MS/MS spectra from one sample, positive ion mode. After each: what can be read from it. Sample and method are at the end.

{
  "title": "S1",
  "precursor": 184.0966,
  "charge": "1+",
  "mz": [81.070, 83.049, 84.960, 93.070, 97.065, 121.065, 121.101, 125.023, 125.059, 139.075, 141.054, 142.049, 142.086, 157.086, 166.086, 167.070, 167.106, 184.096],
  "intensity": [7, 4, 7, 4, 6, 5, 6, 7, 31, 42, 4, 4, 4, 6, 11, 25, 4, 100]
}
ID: C9H14NO3+; most likely C9H13NO3 as [M+H]+. No structure assigned. RT 1.9 min.
Possible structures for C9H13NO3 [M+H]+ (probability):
3-Aipta, CC(=O)C1=C(O)C(C(C)C)NC1=O: 20%
other: 80%
Annotated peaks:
184.096 precursor
167.070 C9H11O3+ (NH3 lost)
166.086 C9H12NO2+ (H2O lost)
157.086 C8H13O3+ (HCN lost)
142.086 C7H12NO2+ (C2H2O lost)
142.049 C6H8NO3+ (C3H6 lost)
141.054 C7H9O3+ (C2H5N lost)
139.075 C8H11O2+ (CH3NO lost)
125.059 C7H9O2+ (C2H5NO lost)
125.023 C6H5O3+ (C3H9N lost)
121.065 C8H9O+ (CH5NO2 lost)
97.065 C6H9O+ (C3H5NO2 lost)
93.070 C7H9+ (C2H5NO3 lost)
83.049 C5H7O+
81.070 C6H9+

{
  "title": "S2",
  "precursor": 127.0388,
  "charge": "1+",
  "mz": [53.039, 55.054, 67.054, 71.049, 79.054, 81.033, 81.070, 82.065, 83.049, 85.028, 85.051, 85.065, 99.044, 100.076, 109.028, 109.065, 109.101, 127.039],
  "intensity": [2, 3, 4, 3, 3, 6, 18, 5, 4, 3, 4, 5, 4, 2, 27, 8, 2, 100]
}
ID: Composition C6H7O3+; not identified further. RT 1.9 min.
Annotated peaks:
127.039 precursor
109.028 C6H5O2+ (H2O lost)
99.044 C5H7O2+ (CO lost)
85.028 C4H5O2+ (C2H2O lost)
83.049 C5H7O+ (CO2 lost)
81.033 C5H5O+ (CH2O2 lost)
71.049 C4H7O+ (C2O2 lost)
55.054 C4H7+ (C2O3 lost)
53.039 C4H5+ (C2H2O3 lost)

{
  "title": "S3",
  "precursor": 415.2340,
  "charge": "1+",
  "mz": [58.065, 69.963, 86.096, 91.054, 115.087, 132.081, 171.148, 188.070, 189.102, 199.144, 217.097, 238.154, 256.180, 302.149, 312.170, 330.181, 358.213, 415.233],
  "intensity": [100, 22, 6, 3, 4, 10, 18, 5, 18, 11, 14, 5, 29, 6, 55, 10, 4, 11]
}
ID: [M+H]+ of C22H30N4O4. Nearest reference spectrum Tentoxin, C1(=O)CNC(=O)C(=Cc2ccccc2)N(C)C(=O)C(CC(C)C)NC(=O)C(C)N1C; the fit is partial, so an isomer is as likely. Belongs to Organic acids and derivatives > Carboxylic acids and derivatives. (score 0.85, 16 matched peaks). RT 1.9 min.
Annotated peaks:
415.233 precursor
330.181 C18H24N3O3+ (C4H7NO lost)
312.170 C18H22N3O2+
256.180 C16H22N3+
238.154 C12H20N3O2+
217.097 C12H13N2O2+
199.144 C10H19N2O2+
189.102 C11H13N2O+
188.070 C11H10NO2+
171.148 C9H19N2O+
132.081 C9H10N+
115.087 C5H11N2O+
91.054 C7H7+
86.096 C5H12N+
58.065 C3H8N+

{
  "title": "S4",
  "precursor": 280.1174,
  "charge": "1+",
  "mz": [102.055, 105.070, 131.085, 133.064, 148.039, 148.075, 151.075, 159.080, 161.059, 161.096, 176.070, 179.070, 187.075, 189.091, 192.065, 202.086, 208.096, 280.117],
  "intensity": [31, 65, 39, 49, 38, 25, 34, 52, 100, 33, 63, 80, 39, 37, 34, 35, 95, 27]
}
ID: Composition C14H18NO5+; not identified further. RT 1.9 min.
Possible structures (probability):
C=C1C(O)C2(C(=O)N1OC)C(=CCC)C=CC(=O)C2O as [M+H]+: 32%
CCC=C1C=CC(=O)C(O)C12C(=O)N(OC)C1(C)OC21 as [M+H]+: 8%
CC=CC1C=CC(=O)C(O)C12C(=O)N(OC)C(C)(O)C2O as [M+H-H2O]+: 4%
other: 56%
Annotated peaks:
280.117 precursor
208.096 C11H14NO3+ (C3H4O2 lost)
202.086 C12H12NO2+ (C2H6O3 lost)
192.065 C10H10NO3+ (C4H8O2 lost)
189.091 C12H13O2+ (C2H5NO3 lost)
187.075 C12H11O2+ (C2H7NO3 lost)
179.070 C10H11O3+
176.070 C10H10NO2+
161.096 C11H13O+
161.059 C10H9O2+
159.080 C11H11O+
151.075 C9H11O2+
148.075 C9H10NO+
148.039 C8H6NO2+
133.064 C9H9O+
131.085 C10H11+
105.070 C8H9+
102.055 C4H8NO2+

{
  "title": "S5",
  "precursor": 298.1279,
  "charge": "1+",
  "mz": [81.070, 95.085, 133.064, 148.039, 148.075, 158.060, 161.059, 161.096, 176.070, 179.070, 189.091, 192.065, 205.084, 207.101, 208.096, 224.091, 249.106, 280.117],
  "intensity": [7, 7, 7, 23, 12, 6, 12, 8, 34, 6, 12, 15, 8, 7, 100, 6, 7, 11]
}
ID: Tentative composition C14H20NO6+. RT 1.9 min.
Annotated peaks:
280.117 C14H18NO5+ (H2O lost)
224.091 C11H14NO4+ (C3H6O2 lost)
208.096 C11H14NO3+ (C3H6O3 lost)
207.101 C12H15O3+ (C2H5NO3 lost)
192.065 C10H10NO3+
189.091 C12H13O2+
179.070 C10H11O3+
176.070 C10H10NO2+
161.096 C11H13O+
161.059 C10H9O2+
158.060 C10H8NO+
148.075 C9H10NO+
148.039 C8H6NO2+
133.064 C9H9O+
95.085 C7H11+
81.070 C6H9+

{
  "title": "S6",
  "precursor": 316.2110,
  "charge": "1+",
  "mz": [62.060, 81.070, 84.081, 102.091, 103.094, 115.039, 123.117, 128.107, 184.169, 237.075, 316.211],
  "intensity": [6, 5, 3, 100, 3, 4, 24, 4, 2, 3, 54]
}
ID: C16H30NO5+; most likely C16H29NO5 as [M+H]+. No structure assigned. Likely class: Fatty Acyls. RT 1.9 min.
Possible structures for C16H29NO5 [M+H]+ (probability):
COC(=O)CCC(=O)OCCN1C(C)(C)CC(O)CC1(C)C: 11%
CC1(C)CC(OC(=O)CCCC(=O)O)CC(C)(C)N1CCO (in silico): 3%
COC(=O)CCC(=O)OC1CC(C)(C)N(CCO)C(C)(C)C1 (in silico): 3%
other: 83%
Annotated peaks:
316.211 precursor
128.107 C7H14NO+
123.117 C9H15+
115.039 C5H7O3+
102.091 C5H12NO+
81.070 C6H9+
62.060 C2H8NO+

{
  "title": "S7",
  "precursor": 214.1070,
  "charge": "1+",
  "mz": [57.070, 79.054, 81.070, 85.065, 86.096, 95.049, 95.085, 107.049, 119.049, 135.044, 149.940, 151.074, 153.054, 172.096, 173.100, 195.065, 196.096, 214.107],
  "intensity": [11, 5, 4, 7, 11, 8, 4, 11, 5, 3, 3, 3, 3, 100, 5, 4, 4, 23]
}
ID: Composition C10H16NO4+; not identified further. RT 1.9 min.
Annotated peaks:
214.107 precursor
172.096 C8H14NO3+ (C2H2O lost)
119.049 C8H7O+ (C2H9NO3 lost)
107.049 C7H7O+
95.085 C7H11+
95.049 C6H7O+
85.065 C5H9O+
79.054 C6H7+
57.070 C4H9+

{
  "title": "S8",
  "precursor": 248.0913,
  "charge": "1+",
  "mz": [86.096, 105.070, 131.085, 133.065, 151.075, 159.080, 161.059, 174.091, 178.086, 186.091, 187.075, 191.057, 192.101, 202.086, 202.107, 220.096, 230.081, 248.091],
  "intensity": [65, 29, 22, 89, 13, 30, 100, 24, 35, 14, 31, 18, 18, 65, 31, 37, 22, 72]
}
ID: Composition C13H14NO4+; not identified further. RT 2.0 min.
Annotated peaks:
248.091 precursor
230.081 C13H12NO3+ (H2O lost)
220.096 C12H14NO3+ (CO lost)
202.086 C12H12NO2+ (CH2O2 lost)
192.101 C11H14NO2+ (C2O2 lost)
191.057 C10H9NO3+•
187.075 C12H11O2+ (CH3NO2 lost)
186.091 C12H12NO+ (CH2O3 lost)
178.086 C10H12NO2+ (C3H2O2 lost)
174.091 C11H12NO+ (C2H2O3 lost)
161.059 C10H9O2+ (C3H5NO2 lost)
159.080 C11H11O+ (C2H3NO3 lost)
151.075 C9H11O2+ (C4H3NO2 lost)
133.065 C9H9O+
131.085 C10H11+
105.070 C8H9+

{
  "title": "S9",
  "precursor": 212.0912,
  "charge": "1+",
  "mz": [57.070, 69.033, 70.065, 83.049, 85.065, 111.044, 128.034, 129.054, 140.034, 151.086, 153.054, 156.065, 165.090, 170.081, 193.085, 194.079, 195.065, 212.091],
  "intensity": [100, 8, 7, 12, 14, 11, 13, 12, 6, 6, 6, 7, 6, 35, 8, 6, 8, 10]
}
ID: Composition C10H14NO4+; not identified further. RT 2.0 min.
Annotated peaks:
212.091 precursor
195.065 C10H11O4+ (NH3 lost)
170.081 C8H12NO3+ (C2H2O lost)
156.065 C7H10NO3+ (C3H4O lost)
153.054 C8H9O3+ (C2H5NO lost)
140.034 C6H6NO3+ (C4H8O lost)
129.054 C6H9O3+ (C4H5NO lost)
128.034 C5H6NO3+ (C5H8O lost)
111.044 C6H7O2+
85.065 C5H9O+
83.049 C5H7O+
70.065 C4H8N+
69.033 C4H5O+
57.070 C4H9+

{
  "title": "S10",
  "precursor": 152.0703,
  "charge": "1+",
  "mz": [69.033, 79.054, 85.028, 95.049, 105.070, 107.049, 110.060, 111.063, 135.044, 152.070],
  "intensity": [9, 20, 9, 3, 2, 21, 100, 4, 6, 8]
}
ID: Composition C8H10NO2+; not identified further. RT 2.0 min.
Annotated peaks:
152.070 precursor
135.044 C8H7O2+ (NH3 lost)
110.060 C6H8NO+ (C2H2O lost)
107.049 C7H7O+ (CH3NO lost)
85.028 C4H5O2+ (C4H5N lost)
79.054 C6H7+ (C2H3NO2 lost)
69.033 C4H5O+ (C4H5NO lost)

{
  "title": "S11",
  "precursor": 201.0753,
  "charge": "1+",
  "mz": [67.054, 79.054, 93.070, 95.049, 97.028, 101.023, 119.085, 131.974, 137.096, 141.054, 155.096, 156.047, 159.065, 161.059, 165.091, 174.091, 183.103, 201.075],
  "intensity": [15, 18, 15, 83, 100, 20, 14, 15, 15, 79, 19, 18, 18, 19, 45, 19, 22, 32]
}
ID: Composition C9H13O5+; not identified further. RT 2.0 min.
Annotated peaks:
201.075 precursor
159.065 C7H11O4+ (C2H2O lost)
141.054 C7H9O3+ (C2H4O2 lost)
101.023 C4H5O3+
97.028 C5H5O2+
95.049 C6H7O+
93.070 C7H9+
79.054 C6H7+
67.054 C5H7+

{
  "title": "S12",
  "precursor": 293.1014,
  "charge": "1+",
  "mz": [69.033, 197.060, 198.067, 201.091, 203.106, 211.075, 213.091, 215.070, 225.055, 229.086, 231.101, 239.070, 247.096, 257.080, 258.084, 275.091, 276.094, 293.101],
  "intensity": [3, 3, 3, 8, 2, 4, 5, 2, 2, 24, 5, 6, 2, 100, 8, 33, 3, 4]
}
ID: Level 2: Altenuene | C15H16O6 | [M+H]+ | C1(=O)OC2(C)CC(O)C(O)C=C2c2cc(OC)cc(O)c21. Compound class: Organoheterocyclic compounds > Benzopyrans. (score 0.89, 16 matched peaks). RT 2.0 min.
Annotated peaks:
293.101 precursor
275.091 C15H15O5+ (H2O lost)
257.080 C15H13O4+ (2 H2O lost)
239.070 C15H11O3+ (3 H2O lost)
231.101 C14H15O3+ (CH2O3 lost)
229.086 C14H13O3+ (CH2O2 + H2O lost)
225.055 C14H9O3+ (CH8O3 lost)
215.070 C13H11O3+ (C2H6O3 lost)
213.091 C14H13O2+ (CH4O4 lost)
211.075 C14H11O2+ (CH6O4 lost)
203.106 C13H15O2+ (C2H2O4 lost)
201.091 C13H13O2+ (C2H4O4 lost)
197.060 C13H9O2+ (C2H8O4 lost)
69.033 C4H5O+

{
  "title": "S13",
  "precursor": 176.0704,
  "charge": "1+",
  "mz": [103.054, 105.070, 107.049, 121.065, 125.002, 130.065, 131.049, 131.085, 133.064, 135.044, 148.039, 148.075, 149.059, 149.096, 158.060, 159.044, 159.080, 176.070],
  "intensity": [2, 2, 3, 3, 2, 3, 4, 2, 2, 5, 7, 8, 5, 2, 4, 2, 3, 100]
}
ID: Composition C10H10NO2+; not identified further. RT 2.0 min.
Annotated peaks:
176.070 precursor
159.044 C10H7O2+ (NH3 lost)
158.060 C10H8NO+ (H2O lost)
149.059 C9H9O2+ (HCN lost)
148.075 C9H10NO+ (CO lost)
148.039 C8H6NO2+ (C2H4 lost)
135.044 C8H7O2+ (C2H3N lost)
133.064 C9H9O+ (HNCO lost)
131.049 C9H7O+ (CH3NO lost)
130.065 C9H8N+ (CH2O2 lost)
121.065 C8H9O+ (C2HNO lost)
107.049 C7H7O+ (C3H3NO lost)
105.070 C8H9+ (C2HNO2 lost)
103.054 C8H7+ (C2H3NO2 lost)

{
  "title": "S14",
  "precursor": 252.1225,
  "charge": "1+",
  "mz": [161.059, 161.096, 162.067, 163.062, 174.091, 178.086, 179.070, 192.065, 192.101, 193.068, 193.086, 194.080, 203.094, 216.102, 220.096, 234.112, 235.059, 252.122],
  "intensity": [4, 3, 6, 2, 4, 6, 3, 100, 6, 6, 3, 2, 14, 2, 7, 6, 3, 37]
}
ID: Composition C13H18NO4+; not identified further. RT 2.0 min.
Annotated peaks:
252.122 precursor
234.112 C13H16NO3+ (H2O lost)
220.096 C12H14NO3+ (CH4O lost)
203.094 C12H13NO2+•
192.101 C11H14NO2+ (C2H4O2 lost)
192.065 C10H10NO3+ (C3H8O lost)
178.086 C10H12NO2+ (C3H6O2 lost)
161.059 C10H9O2+ (C3H9NO2 lost)

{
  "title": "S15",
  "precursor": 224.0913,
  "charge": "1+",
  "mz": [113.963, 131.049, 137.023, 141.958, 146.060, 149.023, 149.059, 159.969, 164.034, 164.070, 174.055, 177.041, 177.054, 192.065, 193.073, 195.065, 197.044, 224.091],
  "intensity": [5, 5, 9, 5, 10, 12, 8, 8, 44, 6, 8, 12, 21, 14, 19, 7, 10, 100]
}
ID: Composition C11H14NO4+; not identified further. RT 2.0 min.
Annotated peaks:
224.091 precursor
195.065 C10H11O4+ (CH3N lost)
193.073 C10H11NO3+•
192.065 C10H10NO3+ (CH4O lost)
177.054 C10H9O3+ (CH5NO lost)
177.041 C9H7NO3+•
174.055 C10H8NO2+ (CH6O2 lost)
164.070 C9H10NO2+ (C2H4O2 lost)
164.034 C8H6NO3+ (C3H8O lost)
149.059 C9H9O2+ (C2H5NO2 lost)
149.023 C8H5O3+ (C3H9NO lost)
146.060 C9H8NO+ (C2H6O3 lost)
137.023 C7H5O3+ (C4H9NO lost)
131.049 C9H7O+ (C2H7NO3 lost)

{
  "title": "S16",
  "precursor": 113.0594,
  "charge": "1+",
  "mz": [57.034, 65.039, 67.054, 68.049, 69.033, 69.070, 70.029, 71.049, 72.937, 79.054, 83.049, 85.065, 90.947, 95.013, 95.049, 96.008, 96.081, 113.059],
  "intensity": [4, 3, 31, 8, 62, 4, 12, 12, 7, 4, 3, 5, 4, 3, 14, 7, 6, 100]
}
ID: Composition C6H9O2+; not identified further. RT 2.1 min.
Possible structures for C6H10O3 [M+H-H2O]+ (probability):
(Hydroxyethyl)methacrylate, C=C(C)C(=O)OCCO: 14%
other: 86%
Annotated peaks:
113.059 precursor
95.049 C6H7O+ (H2O lost)
85.065 C5H9O+ (CO lost)
83.049 C5H7O+ (CH2O lost)
71.049 C4H7O+ (C2H2O lost)
69.070 C5H9+ (CO2 lost)
69.033 C4H5O+ (C2H4O lost)
67.054 C5H7+ (CH2O2 lost)
65.039 C5H5+ (CH4O2 lost)
57.034 C3H5O+ (C3H4O lost)

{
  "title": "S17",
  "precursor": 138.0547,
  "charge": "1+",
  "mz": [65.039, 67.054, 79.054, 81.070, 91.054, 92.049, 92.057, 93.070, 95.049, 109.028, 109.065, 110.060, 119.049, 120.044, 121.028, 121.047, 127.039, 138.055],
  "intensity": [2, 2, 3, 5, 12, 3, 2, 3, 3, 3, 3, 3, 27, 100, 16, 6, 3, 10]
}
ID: Composition C7H8NO2+; not identified further. RT 2.1 min.
Annotated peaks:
138.055 precursor
121.028 C7H5O2+ (NH3 lost)
120.044 C7H6NO+ (H2O lost)

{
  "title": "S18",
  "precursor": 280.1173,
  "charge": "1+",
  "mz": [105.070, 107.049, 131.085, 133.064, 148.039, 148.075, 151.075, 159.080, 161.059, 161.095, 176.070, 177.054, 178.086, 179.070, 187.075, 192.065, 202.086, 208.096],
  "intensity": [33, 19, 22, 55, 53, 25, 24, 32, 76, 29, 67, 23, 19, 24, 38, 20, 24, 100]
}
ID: Composition C14H18NO5+; not identified further. RT 2.1 min.
Annotated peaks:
208.096 C11H14NO3+ (C3H4O2 lost)
202.086 C12H12NO2+ (C2H6O3 lost)
192.065 C10H10NO3+ (C4H8O2 lost)
187.075 C12H11O2+ (C2H7NO3 lost)
179.070 C10H11O3+
178.086 C10H12NO2+
177.054 C10H9O3+
176.070 C10H10NO2+
161.095 C11H13O+
161.059 C10H9O2+
159.080 C11H11O+
151.075 C9H11O2+
148.075 C9H10NO+
148.039 C8H6NO2+
133.064 C9H9O+
131.085 C10H11+
107.049 C7H7O+
105.070 C8H9+

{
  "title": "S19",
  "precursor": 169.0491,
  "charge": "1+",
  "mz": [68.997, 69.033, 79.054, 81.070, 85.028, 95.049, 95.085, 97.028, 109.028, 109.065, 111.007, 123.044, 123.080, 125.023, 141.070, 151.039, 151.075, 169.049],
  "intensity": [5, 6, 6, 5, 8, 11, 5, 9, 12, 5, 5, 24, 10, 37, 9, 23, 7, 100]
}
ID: Composition C8H9O4+; not identified further. RT 2.1 min.
Annotated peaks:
169.049 precursor
151.039 C8H7O3+ (H2O lost)
125.023 C6H5O3+ (C2H4O lost)
123.044 C7H7O2+ (CH2O2 lost)
111.007 C5H3O3+ (C3H6O lost)
109.028 C6H5O2+ (C2H4O2 lost)
97.028 C5H5O2+ (C3H4O2 lost)
95.049 C6H7O+ (C2H2O3 lost)
85.028 C4H5O2+ (C4H4O2 lost)
81.070 C6H9+ (C2O4 lost)
79.054 C6H7+ (C2H2O4 lost)
69.033 C4H5O+
68.997 C3HO2+

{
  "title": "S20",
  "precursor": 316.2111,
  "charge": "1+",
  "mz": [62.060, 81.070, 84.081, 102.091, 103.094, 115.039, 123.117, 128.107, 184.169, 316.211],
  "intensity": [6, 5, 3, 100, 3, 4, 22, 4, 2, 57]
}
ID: C16H30NO5+; most likely C16H29NO5 as [M+H]+. No structure assigned. Likely class: Fatty Acyls. RT 2.1 min.
Possible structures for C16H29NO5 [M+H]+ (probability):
COC(=O)CCC(=O)OCCN1C(C)(C)CC(O)CC1(C)C: 11%
CC1(C)CC(OC(=O)CCCC(=O)O)CC(C)(C)N1CCO (in silico): 3%
COC(=O)CCC(=O)OC1CC(C)(C)N(CCO)C(C)(C)C1 (in silico): 3%
other: 83%
Annotated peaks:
316.211 precursor
123.117 C9H15+
115.039 C5H7O3+
102.091 C5H12NO+
81.070 C6H9+
62.060 C2H8NO+

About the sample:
Sample origin: Alternaria
Instrument: Q Exactive
Material: fungal culture extract
Extract: ethyl acetate
Method: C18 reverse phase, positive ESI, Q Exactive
Time: 3 weeks
Data set: Chemical and Genetic Fungal Diversity
MassIVE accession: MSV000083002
